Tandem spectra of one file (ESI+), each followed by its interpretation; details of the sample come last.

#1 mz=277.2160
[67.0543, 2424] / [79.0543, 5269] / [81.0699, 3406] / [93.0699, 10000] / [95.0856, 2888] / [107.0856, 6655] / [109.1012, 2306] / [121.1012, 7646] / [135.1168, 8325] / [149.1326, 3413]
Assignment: The ion is C18H29O2+. Confidence 1.00. Retention time: 634 s.
Peak formulas, by exact mass: 67.0543 C5H7+ | 79.0543 C6H7+ | 81.0699 C6H9+ | 93.0699 C7H9+ | 95.0856 C7H11+ | 107.0856 C8H11+ | 109.1012 C8H13+ | 121.1012 C9H13+ | 135.1168 C10H15+ | 149.1326 C11H17+

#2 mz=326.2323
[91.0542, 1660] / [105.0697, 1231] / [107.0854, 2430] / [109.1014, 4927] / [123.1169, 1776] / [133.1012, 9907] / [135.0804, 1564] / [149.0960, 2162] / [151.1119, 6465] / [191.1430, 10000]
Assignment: The ion is C18H32NO4+. Confidence 1.00. Retention time: 637 s.
Peak formulas, by exact mass: 91.0542 C7H7+ | 105.0697 C8H9+ | 107.0854 C8H11+ | 109.1014 C8H13+ | 123.1169 C9H15+ | 133.1012 C10H13+ | 135.0804 C9H11O+ | 149.0960 C10H13O+ | 151.1119 C10H15O+ | 191.1430 C13H19O+

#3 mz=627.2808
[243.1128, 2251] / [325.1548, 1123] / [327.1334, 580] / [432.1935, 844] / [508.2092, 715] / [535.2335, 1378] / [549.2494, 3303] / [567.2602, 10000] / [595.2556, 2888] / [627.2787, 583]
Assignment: Likely formula C35H38N4O7 ([M+H]+, ion C35H39N4O7+). Likely class: Tetrapyrroles and derivatives. Confidence 0.96. Retention time: 637 s.
Possible structures for C35H38N4O7 [M+H]+ (probability): C=CC1=C(C)C(=CC2=NC(=C3c4[nH]c(Cc5[nH]c(C=O)c(C)c5CC)c(C)c4C(=O)C3C(=O)OC)C(CCC(=O)O)C2C)NC1=O, p=15% | CCC1c2cc3[nH]c4c(c3C)C(=O)C(O)(C(=O)OC)c4c3nc(cc4[nH]c(cc(n2)C1C)c(C(C)=O)c4C)C(C)C3CCC(=O)O, p=3% | other, p=82%
Peak formulas, by exact mass: 243.1128 C14H15N2O2+ | 325.1548 C19H21N2O3+ | 327.1334 C18H19N2O4+ | 508.2092 C27H30N3O7+ | 535.2335 C32H31N4O4+ loss of C3H8O3 | 549.2494 C33H33N4O4+ loss of C2H6O3 | 567.2602 C33H35N4O5+ loss of C2H4O2 | 595.2556 C34H35N4O6+ loss of CH4O | 627.2787 C35H39N4O7+ precursor

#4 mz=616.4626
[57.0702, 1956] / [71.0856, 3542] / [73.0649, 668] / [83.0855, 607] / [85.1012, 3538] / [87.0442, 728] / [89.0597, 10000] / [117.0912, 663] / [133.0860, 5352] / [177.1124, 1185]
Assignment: Likely formula C30H62O11 ([M+NH4]+, ion C30H66NO11+). Likely class: Organooxygen compounds. Confidence 0.99. Retention time: 639 s.
Possible structures for C30H62O11 [M+NH4]+ (probability): CCCCCCCCCCOCCOCCOCCOCCOCCOCCOCCOCCOCCOCCO, p=46% | other, p=54%
Peak formulas, by exact mass: 57.0702 C4H9+ | 71.0856 C5H11+ | 73.0649 C4H9O+ | 83.0855 C6H11+ | 85.1012 C6H13+ | 87.0442 C4H7O2+ | 89.0597 C4H9O2+ | 117.0912 C6H13O2+ | 133.0860 C6H13O3+ | 177.1124 C8H17O4+

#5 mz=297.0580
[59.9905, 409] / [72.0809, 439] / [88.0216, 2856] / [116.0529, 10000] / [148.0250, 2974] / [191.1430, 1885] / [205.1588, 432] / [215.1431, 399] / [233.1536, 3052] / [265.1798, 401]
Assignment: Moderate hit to Disulfiram, CCN(CC)C(=S)SSC(=S)N(CC)CC; C10H20N2S4 as [M+H]+. The formula is firmer than the structure. (Organic nitrogen compounds / Organonitrogen compounds). Retention time: 642 s.

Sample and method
Sample origin: Arabidopsis thaliana
MS platform: Q Exactive
Genotype: tt4-2 mutant expressing kava CHS
Project: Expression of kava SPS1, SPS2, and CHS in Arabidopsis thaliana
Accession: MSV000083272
